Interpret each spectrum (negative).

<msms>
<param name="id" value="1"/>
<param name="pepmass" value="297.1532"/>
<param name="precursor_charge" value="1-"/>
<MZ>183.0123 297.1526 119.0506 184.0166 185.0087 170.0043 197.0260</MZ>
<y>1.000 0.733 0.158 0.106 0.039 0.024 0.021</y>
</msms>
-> C16H25O3S-; most likely C16H26O3S as [M-H]-. No structure assigned. Class: Benzene and substituted derivatives. Retention 9.0 min. Collision energy 15.
Possible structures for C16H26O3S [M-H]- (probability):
- 4-decan-3-ylbenzenesulfonic acid, CCCCCCCC(CC)c1ccc(S(=O)(=O)O)cc1: 0.19
- 4-decan-2-ylbenzenesulfonic acid, CCCCCCCCC(C)c1ccc(S(=O)(=O)O)cc1: 0.07
- 4-decylbenzenesulfonic acid, CCCCCCCCCCc1ccc(S(=O)(=O)O)cc1: 0.05
- 4-decan-5-ylbenzenesulfonic acid, CCCCCC(CCCC)c1ccc(S(=O)(=O)O)cc1: 0.04
- C10-LAS, CCCCCCC(CCC)c1ccc(S(=O)(=O)O)cc1: 0.04
- something else: 0.61
Fragment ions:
- 119.0506: C8H7O-
- 183.0123: C8H7O3S-
- 297.1526: C16H25O3S- precursor

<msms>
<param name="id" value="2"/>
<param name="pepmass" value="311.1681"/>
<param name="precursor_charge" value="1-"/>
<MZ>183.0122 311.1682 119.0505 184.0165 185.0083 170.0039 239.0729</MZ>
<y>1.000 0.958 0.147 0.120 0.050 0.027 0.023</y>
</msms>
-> C17H27O3S-; most likely C17H28O3S as [M-H]-. No structure assigned. Class: Benzene and substituted derivatives. Retention 11.6 min. Collision energy 15.
Possible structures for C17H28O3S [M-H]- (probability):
- 4-undecan-3-ylbenzenesulfonic acid, CCCCCCCCC(CC)c1ccc(S(=O)(=O)O)cc1: 0.13
- 4-undecan-6-ylbenzenesulfonic acid, CCCCCC(CCCCC)c1ccc(S(=O)(=O)O)cc1: 0.11
- C11-LAS, CCCCCCC(CCCC)c1ccc(S(=O)(=O)O)cc1: 0.07
- 4-undecan-2-ylbenzenesulfonic acid, CCCCCCCCCC(C)c1ccc(S(=O)(=O)O)cc1: 0.07
- something else: 0.62
Fragment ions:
- 119.0505: C8H7O-
- 183.0122: C8H7O3S-
- 311.1682: C17H27O3S- precursor

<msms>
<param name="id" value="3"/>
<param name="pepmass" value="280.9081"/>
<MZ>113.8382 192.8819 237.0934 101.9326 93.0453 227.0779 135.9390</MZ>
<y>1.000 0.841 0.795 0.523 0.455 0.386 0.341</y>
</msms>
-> Not annotated. Retention 11.7 min. Collision energy 15.

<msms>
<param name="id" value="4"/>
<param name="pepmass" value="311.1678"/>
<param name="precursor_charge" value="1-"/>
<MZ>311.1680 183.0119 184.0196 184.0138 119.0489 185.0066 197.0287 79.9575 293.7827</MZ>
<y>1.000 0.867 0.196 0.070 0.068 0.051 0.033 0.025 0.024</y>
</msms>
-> C17H27O3S-; most likely C17H28O3S as [M-H]-. No structure assigned. Class: Benzene and substituted derivatives. Retention 13.1 min. Collision energy 15.
Possible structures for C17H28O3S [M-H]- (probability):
- 4-undecan-3-ylbenzenesulfonic acid, CCCCCCCCC(CC)c1ccc(S(=O)(=O)O)cc1: 0.13
- 4-undecan-6-ylbenzenesulfonic acid, CCCCCC(CCCCC)c1ccc(S(=O)(=O)O)cc1: 0.11
- C11-LAS, CCCCCCC(CCCC)c1ccc(S(=O)(=O)O)cc1: 0.07
- 4-undecan-2-ylbenzenesulfonic acid, CCCCCCCCCC(C)c1ccc(S(=O)(=O)O)cc1: 0.07
- something else: 0.62
Fragment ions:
- 119.0489: C8H7O-
- 183.0119: C8H7O3S-
- 311.1680: C17H27O3S- precursor

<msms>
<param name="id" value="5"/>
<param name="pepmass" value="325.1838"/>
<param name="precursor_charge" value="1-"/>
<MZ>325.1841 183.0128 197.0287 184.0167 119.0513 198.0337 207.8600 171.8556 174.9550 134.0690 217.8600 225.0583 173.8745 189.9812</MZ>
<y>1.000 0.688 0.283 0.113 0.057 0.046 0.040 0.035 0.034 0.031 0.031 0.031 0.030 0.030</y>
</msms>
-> C18H29O3S-; most likely C18H30O3S as [M-H]-. No structure assigned. Class: Benzene and substituted derivatives. Retention 13.4 min. Collision energy 15.
Possible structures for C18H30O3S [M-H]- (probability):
- Dodecylbenzenesulfonic acid, CCCCCCCCCCCCc1ccc(S(=O)(=O)O)cc1: 0.24
- 4-dodecan-3-ylbenzenesulfonic acid, CCCCCCCCCC(CC)c1ccc(S(=O)(=O)O)cc1: 0.04
- something else: 0.72
Fragment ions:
- 119.0513: C8H7O-
- 183.0128: C8H7O3S-
- 197.0287: C9H9O3S-
- 225.0583: C11H13O3S-
- 325.1841: C18H29O3S- precursor

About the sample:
Mass spectrometer: Waters SYNAPT G2-S
